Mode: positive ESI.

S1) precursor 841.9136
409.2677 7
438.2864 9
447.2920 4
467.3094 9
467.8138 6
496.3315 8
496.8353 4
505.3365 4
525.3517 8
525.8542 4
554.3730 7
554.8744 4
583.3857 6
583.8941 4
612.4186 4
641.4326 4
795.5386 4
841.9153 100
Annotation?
Not annotated. Eluted at 12.9 min.

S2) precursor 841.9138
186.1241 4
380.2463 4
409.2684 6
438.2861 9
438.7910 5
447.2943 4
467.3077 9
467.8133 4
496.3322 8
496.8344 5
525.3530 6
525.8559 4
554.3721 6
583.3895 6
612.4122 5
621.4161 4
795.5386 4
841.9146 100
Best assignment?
Not annotated. Eluted at 12.9 min.

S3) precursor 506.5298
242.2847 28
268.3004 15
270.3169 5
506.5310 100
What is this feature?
The ion is C34H68NO+. Eluted at 13.1 min.
Annotated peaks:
- m/z 506.5310 precursor
- m/z 268.3004 C18H38N+
- m/z 242.2847 C16H36N+
Structure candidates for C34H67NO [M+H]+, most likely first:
- N-hexadecyloctadec-9-enamide, CCCCCCCCC=CCCCCCCCC(=O)NCCCCCCCCCCCCCCCC: 33%
- N-[(Z)-octadec-9-enyl]hexadecanamide, CCCCCCCCC=CCCCCCCCCNC(=O)CCCCCCCCCCCCCCC: 22%
- N,N-dioctyloctadec-2-enamide, CCCCCCCCCCCCCCCC=CC(=O)N(CCCCCCCC)CCCCCCCC: 4%
- none of these: 41%

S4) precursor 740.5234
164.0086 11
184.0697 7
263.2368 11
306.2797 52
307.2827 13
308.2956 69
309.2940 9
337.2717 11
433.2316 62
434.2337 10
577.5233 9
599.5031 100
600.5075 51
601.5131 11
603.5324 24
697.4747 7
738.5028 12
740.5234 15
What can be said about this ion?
The ion is C41H75NO8P+. Eluted at 13.1 min.
Annotated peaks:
- m/z 740.5234 precursor
- m/z 603.5324 C39H71O4+
- m/z 599.5031 C39H67O4+
- m/z 308.2956 C20H38NO+
- m/z 306.2797 C20H36NO+
- m/z 263.2368 C18H31O+

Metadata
Source given for the study: food metagenome
Acquired on: maXis
Preparation in this study: Ethanol extraction of food samples; C18 reversed-phase UHPLC on a Bruker maXis Impact, positive-mode LC-MS/MS.
Method: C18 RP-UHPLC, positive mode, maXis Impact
Material: chicken 16lbs healthy adult original zoo #50
Food group: Other_meats_based_zoo
Extract: ethanol
Title: GFOP - Food - Plate15 grain
Accession: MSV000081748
